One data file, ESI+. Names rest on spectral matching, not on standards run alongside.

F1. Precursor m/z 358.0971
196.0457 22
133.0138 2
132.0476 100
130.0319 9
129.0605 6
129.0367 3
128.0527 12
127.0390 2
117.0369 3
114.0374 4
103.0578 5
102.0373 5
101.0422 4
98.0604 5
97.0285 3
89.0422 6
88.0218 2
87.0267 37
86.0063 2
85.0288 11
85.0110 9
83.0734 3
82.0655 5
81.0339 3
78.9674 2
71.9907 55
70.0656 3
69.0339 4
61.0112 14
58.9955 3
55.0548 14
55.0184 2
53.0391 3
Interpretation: Level 3: C12H23NO7S2 | [M+H]+ | CS(=O)CCCCC(=NO)SC1OC(CO)C(O)C(O)C1O or isomer. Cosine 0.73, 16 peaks. It comes off at 2.2 min.
Fragment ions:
61.0112 C2H5S+
81.0339 C5H5O+
85.0110 C4H5S+
87.0267 C4H7S+
88.0218 C3H6NS+
97.0285 C5H5O2+
98.0604 C5H8NO+
101.0422 C5H9S+
102.0373 C4H8NS+
103.0578 C5H11S+
128.0527 C6H10NS+
130.0319 C5H8NOS+
132.0476 C5H10NOS+

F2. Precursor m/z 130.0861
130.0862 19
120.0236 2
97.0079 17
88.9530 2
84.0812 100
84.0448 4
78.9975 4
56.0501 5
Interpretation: C6H12NO2+; most likely C6H11NO2 as [M+H]+. No structure assigned. Likely class: Carboxylic acids and derivatives. It comes off at 3.1 min.
Fragment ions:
56.0501 C3H6N+ loss of C3H6O2
84.0812 C5H10N+ loss of CH2O2
130.0862 precursor
Ranked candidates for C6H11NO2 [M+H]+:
Pipecolic acid, O=C(O)C1CCCCN1, p=47%
N-Methyl-L-proline, CN1CCCC1C(=O)O, p=4%
none of these, p=49%

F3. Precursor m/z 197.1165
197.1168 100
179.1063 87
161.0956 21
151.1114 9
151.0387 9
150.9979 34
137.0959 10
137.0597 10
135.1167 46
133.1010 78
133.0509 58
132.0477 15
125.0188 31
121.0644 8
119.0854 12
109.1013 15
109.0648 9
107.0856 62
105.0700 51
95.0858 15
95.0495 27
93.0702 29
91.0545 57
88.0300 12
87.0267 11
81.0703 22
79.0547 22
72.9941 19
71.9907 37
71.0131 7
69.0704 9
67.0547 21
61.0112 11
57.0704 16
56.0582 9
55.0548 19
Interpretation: C11H17O3+; most likely C11H16O3 as [M+H]+. No structure assigned. It comes off at 2.4 min.
Fragment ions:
55.0548 C4H7+
57.0704 C4H9+
67.0547 C5H7+
69.0704 C5H9+
71.0131 C3H3O2+
79.0547 C6H7+
81.0703 C6H9+
88.0300 C7H4+•
91.0545 C7H7+
93.0702 C7H9+
95.0495 C6H7O+
95.0858 C7H11+
105.0700 C8H9+ loss of C3H8O3
107.0856 C8H11+ loss of C3H6O3
109.0648 C7H9O+ loss of C4H8O2
109.1013 C8H13+ loss of C3H4O3
119.0854 C9H11+ loss of C2H6O3
121.0644 C8H9O+ loss of C3H8O2
133.1010 C10H13+ loss of CH2O2 + H2O
135.1167 C10H15+ loss of CH2O3
137.0597 C8H9O2+ loss of C3H8O
137.0959 C9H13O+ loss of C2H4O2
151.1114 C10H15O+ loss of CH2O2
161.0956 C11H13O+ loss of 2 H2O
179.1063 C11H15O2+ loss of H2O
197.1168 precursor
Ranked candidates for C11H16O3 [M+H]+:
Loliolide, CC1(C)CC(O)CC2(C)OC(=O)C=C12, p=17%
8-ethyl-8-hydroxy-4-oxatricyclo[5.2.1.02,6]decan-3-one, CCC1(O)CC2CC1C1COC(=O)C21, p=7%
8-ethyl-9-hydroxy-4-oxatricyclo[5.2.1.02,6]decan-3-one, CCC1C(O)C2CC1C1COC(=O)C21, p=5%
9-ethyl-9-hydroxy-4-oxatricyclo[5.2.1.02,6]decan-3-one, CCC1(O)CC2CC1C1C(=O)OCC21, p=5%
9-ethyl-8-hydroxy-4-oxatricyclo[5.2.1.02,6]decan-3-one, CCC1C(O)C2CC1C1C(=O)OCC21, p=4%
none of these, p=62%

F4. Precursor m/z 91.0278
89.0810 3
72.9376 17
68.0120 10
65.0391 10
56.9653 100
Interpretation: Unknown. It comes off at 2.7 min.

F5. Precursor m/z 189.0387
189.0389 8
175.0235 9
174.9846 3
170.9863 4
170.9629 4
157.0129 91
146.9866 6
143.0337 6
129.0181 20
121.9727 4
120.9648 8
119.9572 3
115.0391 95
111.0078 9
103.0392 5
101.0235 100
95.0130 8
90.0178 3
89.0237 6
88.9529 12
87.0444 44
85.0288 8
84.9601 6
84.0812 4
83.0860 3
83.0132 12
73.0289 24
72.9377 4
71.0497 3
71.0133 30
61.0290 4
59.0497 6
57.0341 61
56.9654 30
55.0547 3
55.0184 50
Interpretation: Ion formula C7H9O6+; adduct and structure open. It comes off at 2.9 min.
Fragment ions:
55.0184 C3H3O+
57.0341 C3H5O+
59.0497 C3H7O+
71.0133 C3H3O2+
73.0289 C3H5O2+
83.0132 C4H3O2+
85.0288 C4H5O2+
87.0444 C4H7O2+
89.0237 C3H5O3+
95.0130 C5H3O2+ loss of C2H6O4
101.0235 C4H5O3+ loss of C3H4O3
103.0392 C4H7O3+ loss of C3H2O3
111.0078 C5H3O3+ loss of C2H6O3
115.0391 C5H7O3+ loss of C2H2O3
129.0181 C5H5O4+ loss of C2H4O2
143.0337 C6H7O4+ loss of CH2O2
157.0129 C6H5O5+ loss of CH4O
175.0235 C6H7O6+ loss of CH2
189.0389 precursor

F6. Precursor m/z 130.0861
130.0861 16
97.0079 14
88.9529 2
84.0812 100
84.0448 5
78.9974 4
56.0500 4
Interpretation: C6H12NO2+; most likely C6H11NO2 as [M+H]+. No structure assigned. Likely class: Carboxylic acids and derivatives. It comes off at 2.6 min.
Fragment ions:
56.0500 C3H6N+ loss of C3H6O2
84.0448 C4H6NO+ loss of C2H6O
84.0812 C5H10N+ loss of CH2O2
130.0861 precursor
Ranked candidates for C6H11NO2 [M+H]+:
Pipecolic acid, O=C(O)C1CCCCN1, p=47%
N-Methyl-L-proline, CN1CCCC1C(=O)O, p=4%
none of these, p=49%

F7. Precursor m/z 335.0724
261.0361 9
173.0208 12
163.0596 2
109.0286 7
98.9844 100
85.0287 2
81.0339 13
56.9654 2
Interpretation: C9H20O11P+; most likely C9H19O11P as [M+H]+. No structure assigned. Likely class: Glycerophospholipids. It comes off at 2.3 min.
Fragment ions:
81.0339 C5H5O+
98.9844 H4O4P+
109.0286 C6H5O2+
173.0208 C3H10O6P+
Ranked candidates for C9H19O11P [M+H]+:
Glycerylphosphoinositol, O=P(O)(OCC(O)CO)OC1C(O)C(O)C(O)C(O)C1O, p=32%
O=P(O)(OCC(O)CO)OC1OC(CO)C(O)C(O)C1O, p=4%
O=P(O)(OC(CO)CO)OC1C(O)C(O)C(O)C(O)C1O (in silico), p=3%
none of these, p=61%

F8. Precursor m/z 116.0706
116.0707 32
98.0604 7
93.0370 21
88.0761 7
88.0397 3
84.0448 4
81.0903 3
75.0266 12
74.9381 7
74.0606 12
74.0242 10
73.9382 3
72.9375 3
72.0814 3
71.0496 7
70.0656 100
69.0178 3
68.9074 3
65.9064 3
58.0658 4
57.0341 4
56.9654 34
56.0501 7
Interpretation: C5H10NO2+; most likely C5H9NO2 as [M+H]+. No structure assigned. It comes off at 3.4 min.
Fragment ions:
56.0501 C3H6N+ loss of C2H4O2
58.0658 C3H8N+ loss of C2H2O2
70.0656 C4H8N+ loss of CH2O2
71.0496 C4H7O+ loss of CH3NO
74.0242 C2H4NO2+ loss of C3H6
74.0606 C3H8NO+ loss of C2H2O
88.0761 C4H10NO+ loss of CO
98.0604 C5H8NO+ loss of H2O
116.0707 precursor
Ranked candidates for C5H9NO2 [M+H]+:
Allylglycine, C=CCC(N)C(=O)O, p=11%
Proline, O=C(O)C1CCCN1, p=8%
3-amino-5-methyloxolan-2-one, CC1CC(N)C(=O)O1, p=4%
none of these, p=77%

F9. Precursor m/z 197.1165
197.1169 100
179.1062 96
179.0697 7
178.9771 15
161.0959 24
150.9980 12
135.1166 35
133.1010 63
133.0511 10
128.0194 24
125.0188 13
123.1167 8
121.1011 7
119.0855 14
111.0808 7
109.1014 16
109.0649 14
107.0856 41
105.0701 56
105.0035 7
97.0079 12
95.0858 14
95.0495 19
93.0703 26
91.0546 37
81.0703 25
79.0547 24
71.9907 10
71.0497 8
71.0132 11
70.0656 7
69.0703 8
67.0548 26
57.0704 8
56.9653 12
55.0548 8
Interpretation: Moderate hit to Loliolide, CC1(C)CC(O)CC2(C)OC(=O)C=C12; C11H16O3 as [M+H]+. The formula is firmer than the structure. (Organoheterocyclic compounds > Benzofurans). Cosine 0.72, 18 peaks. It comes off at 3.5 min.
Fragment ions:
79.0547 C6H7+
81.0703 C6H9+
91.0546 C7H7+
93.0703 C7H9+
95.0495 C6H7O+
95.0858 C7H11+
105.0701 C8H9+ loss of C3H8O3
107.0856 C8H11+ loss of C3H6O3
109.0649 C7H9O+ loss of C4H8O2
109.1014 C8H13+ loss of C3H4O3
119.0855 C9H11+ loss of C2H6O3
123.1167 C9H15+ loss of C2H2O3
133.1010 C10H13+ loss of CH2O2 + H2O
135.1166 C10H15+ loss of CH2O3
161.0959 C11H13O+ loss of 2 H2O
179.1062 C11H15O2+ loss of H2O
197.1169 precursor

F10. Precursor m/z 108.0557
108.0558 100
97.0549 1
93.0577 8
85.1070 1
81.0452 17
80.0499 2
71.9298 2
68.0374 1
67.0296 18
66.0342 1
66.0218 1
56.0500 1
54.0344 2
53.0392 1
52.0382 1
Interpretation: Ion formula C5H6N3+; adduct and structure open. It comes off at 3.3 min.
Fragment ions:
53.0392 C4H5+ loss of CHN3
54.0344 C3H4N+ loss of C2H2N2
66.0342 C4H4N+ loss of CH2N2
67.0296 C3H3N2+ loss of C2H3N
81.0452 C4H5N2+ loss of HCN
108.0558 precursor

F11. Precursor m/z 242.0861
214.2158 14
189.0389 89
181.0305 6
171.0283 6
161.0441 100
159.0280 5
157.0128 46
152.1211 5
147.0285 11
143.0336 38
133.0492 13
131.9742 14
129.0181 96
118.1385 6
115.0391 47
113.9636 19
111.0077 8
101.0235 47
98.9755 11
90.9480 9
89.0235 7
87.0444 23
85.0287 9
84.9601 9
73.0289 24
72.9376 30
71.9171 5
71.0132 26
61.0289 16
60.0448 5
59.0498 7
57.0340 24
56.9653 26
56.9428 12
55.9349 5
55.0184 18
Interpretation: C7H16NO8+; most likely C7H12O8 as [M+NH4]+. No structure assigned. It comes off at 2.7 min.
Fragment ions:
55.0184 C3H3O+
57.0340 C3H5O+
59.0498 C3H7O+
61.0289 C2H5O2+
71.0132 C3H3O2+
73.0289 C3H5O2+
85.0287 C4H5O2+
87.0444 C4H7O2+
89.0235 C3H5O3+
101.0235 C4H5O3+
111.0077 C5H3O3+
115.0391 C5H7O3+
129.0181 C5H5O4+
133.0492 C5H9O4+
143.0336 C6H7O4+ loss of CH9NO4
147.0285 C5H7O5+ loss of C2H9NO3
157.0128 C6H5O5+ loss of CH11NO3
161.0441 C6H9O5+ loss of CH7NO3
171.0283 C7H7O5+ loss of H9NO3
189.0389 C7H9O6+ loss of 2 H2O + NH3

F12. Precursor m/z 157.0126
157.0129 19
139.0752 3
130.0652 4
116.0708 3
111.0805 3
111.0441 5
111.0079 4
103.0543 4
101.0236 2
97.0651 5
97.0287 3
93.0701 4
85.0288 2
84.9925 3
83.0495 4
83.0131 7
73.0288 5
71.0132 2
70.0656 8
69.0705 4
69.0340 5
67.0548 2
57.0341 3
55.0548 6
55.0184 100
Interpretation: Ion formula C6H5O5+; adduct and structure open. May be an in-source fragment. It comes off at 2.2 min.
Fragment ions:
55.0184 C3H3O+
69.0340 C4H5O+ loss of C2O4
73.0288 C3H5O2+ loss of C3O3
83.0131 C4H3O2+ loss of C2H2O3
157.0129 precursor

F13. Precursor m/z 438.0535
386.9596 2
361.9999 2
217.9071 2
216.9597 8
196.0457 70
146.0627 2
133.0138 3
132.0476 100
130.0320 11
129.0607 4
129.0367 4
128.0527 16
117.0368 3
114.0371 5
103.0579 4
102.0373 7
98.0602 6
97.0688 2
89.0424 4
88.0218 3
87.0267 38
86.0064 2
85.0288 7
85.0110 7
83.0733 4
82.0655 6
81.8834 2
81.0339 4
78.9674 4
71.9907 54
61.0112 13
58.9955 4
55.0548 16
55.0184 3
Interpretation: Putatively Glucoraphanin (C12H23NO10S3, [M+H]+): CS(=O)CCCCC(=NOS(=O)(=O)O)SC1OC(CO)C(O)C(O)C1O. Class: Organooxygen compounds. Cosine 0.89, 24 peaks. It comes off at 2.2 min.
Fragment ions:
55.0184 C3H3O+
55.0548 C4H7+
61.0112 C2H5S+
71.9907 C2H2NS+
78.9674 CH3S2+
81.0339 C5H5O+
82.0655 C5H8N+
85.0110 C4H5S+
85.0288 C4H5O2+
86.0064 C3H4NS+
87.0267 C4H7S+
88.0218 C3H6NS+
89.0424 C4H9S+
98.0602 C5H8NO+
102.0373 C4H8NS+
103.0579 C5H11S+
114.0371 C5H8NS+
117.0368 C5H9OS+
128.0527 C6H10NS+
129.0367 C6H9OS+
130.0320 C5H8NOS+
132.0476 C5H10NOS+
146.0627 C6H12NOS+

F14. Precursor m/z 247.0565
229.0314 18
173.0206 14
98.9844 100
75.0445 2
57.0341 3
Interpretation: C6H16O8P+; most likely C6H15O8P as [M+H]+. No structure assigned. It comes off at 2.2 min.
Fragment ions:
98.9844 H4O4P+
173.0206 C3H10O6P+ loss of C3H6O2
Ranked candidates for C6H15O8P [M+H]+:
glycero-3-phospho-(1'-glycerol), O=P(O)(OCC(O)CO)OCC(O)CO, p=60%
O=P(O)(OCC(O)CO)OC(CO)CO, p=4%
none of these, p=36%

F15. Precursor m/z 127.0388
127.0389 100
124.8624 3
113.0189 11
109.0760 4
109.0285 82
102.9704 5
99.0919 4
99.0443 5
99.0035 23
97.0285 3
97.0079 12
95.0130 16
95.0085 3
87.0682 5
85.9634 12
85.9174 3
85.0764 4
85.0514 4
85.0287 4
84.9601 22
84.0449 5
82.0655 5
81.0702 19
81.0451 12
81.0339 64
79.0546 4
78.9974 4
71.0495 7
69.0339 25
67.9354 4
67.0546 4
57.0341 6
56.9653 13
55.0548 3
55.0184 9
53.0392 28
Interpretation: Ion formula C6H7O3+; adduct and structure open. It comes off at 2.7 min.
Fragment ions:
53.0392 C4H5+ loss of C2H2O3
55.0184 C3H3O+ loss of C3H4O2
55.0548 C4H7+ loss of C2O3
57.0341 C3H5O+ loss of C3H2O2
69.0339 C4H5O+ loss of C2H2O2
71.0495 C4H7O+ loss of C2O2
81.0339 C5H5O+ loss of CH2O2
85.0287 C4H5O2+ loss of C2H2O
95.0130 C5H3O2+ loss of CH4O
99.0443 C5H7O2+ loss of CO
109.0285 C6H5O2+ loss of H2O
127.0389 precursor

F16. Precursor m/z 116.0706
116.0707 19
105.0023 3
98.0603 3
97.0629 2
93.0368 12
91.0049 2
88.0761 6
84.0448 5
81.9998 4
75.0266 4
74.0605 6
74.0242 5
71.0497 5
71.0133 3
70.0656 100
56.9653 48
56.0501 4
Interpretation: C5H10NO2+; most likely C5H9NO2 as [M+H]+. No structure assigned. It comes off at 2.6 min.
Fragment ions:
70.0656 C4H8N+ loss of CH2O2
71.0497 C4H7O+ loss of CH3NO
74.0242 C2H4NO2+ loss of C3H6
74.0605 C3H8NO+ loss of C2H2O
84.0448 C4H6NO+ loss of CH4O
88.0761 C4H10NO+ loss of CO
116.0707 precursor
Ranked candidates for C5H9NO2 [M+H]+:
Allylglycine, C=CCC(N)C(=O)O, p=11%
Proline, O=C(O)C1CCCN1, p=8%
3-amino-5-methyloxolan-2-one, CC1CC(N)C(=O)O1, p=4%
none of these, p=77%

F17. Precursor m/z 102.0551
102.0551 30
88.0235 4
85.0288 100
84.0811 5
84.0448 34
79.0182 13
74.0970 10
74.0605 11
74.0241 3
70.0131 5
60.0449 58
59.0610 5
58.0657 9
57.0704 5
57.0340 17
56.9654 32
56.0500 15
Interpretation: Ion formula C4H8NO2+; adduct and structure open. It comes off at 2.3 min.
Fragment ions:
56.0500 C3H6N+ loss of CH2O2
57.0340 C3H5O+ loss of CH3NO
58.0657 C3H8N+ loss of CO2
60.0449 C2H6NO+ loss of C2H2O
74.0605 C3H8NO+ loss of CO
84.0448 C4H6NO+ loss of H2O
85.0288 C4H5O2+ loss of NH3
102.0551 precursor

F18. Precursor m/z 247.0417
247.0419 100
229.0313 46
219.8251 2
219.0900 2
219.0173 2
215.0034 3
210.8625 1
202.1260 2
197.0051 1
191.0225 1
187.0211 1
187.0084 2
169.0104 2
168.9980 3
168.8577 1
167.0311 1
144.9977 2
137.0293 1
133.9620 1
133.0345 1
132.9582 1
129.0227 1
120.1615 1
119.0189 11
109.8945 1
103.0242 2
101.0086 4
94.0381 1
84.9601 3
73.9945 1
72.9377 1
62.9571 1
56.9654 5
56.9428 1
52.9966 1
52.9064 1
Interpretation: C7H12NaO8+; most likely C7H12O8 as [M+Na]+. No structure assigned. It comes off at 3.0 min.
Fragment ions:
168.9980 C3H5O8+ loss of C4H7Na
169.0104 C5H6NaO5+ loss of C2H6O3
229.0313 C7H10NaO7+ loss of H2O
247.0419 precursor
Ranked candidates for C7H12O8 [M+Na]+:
2,3-dihydroxy-3-(3,4,5-trihydroxyoxolan-2-yl)propanoic acid, O=C(O)C(O)C(O)C1OC(O)C(O)C1O, p=11%
2,3,4,5,6-pentahydroxy-7-oxoheptanoic acid, O=CC(O)C(O)C(O)C(O)C(O)C(=O)O, p=9%
2,3,4,5-tetrahydroxyheptanedioic acid, O=C(O)CC(O)C(O)C(O)C(O)C(=O)O, p=6%
none of these, p=74%

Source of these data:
Species: Arabidopsis thaliana
Mass spectrometer: Q Exactive
Preparation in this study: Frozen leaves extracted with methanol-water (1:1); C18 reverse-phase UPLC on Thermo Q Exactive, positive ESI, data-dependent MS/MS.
Time: 1 h after wounding
Material: leaves
Extract: methanol-water (1:1)
Genotype: wild type (Col)
Treatment: wounding
Method: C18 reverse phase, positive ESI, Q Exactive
Setting: far-red enriched light
Dataset: Athaliana WT mutant 0-6h positive mode
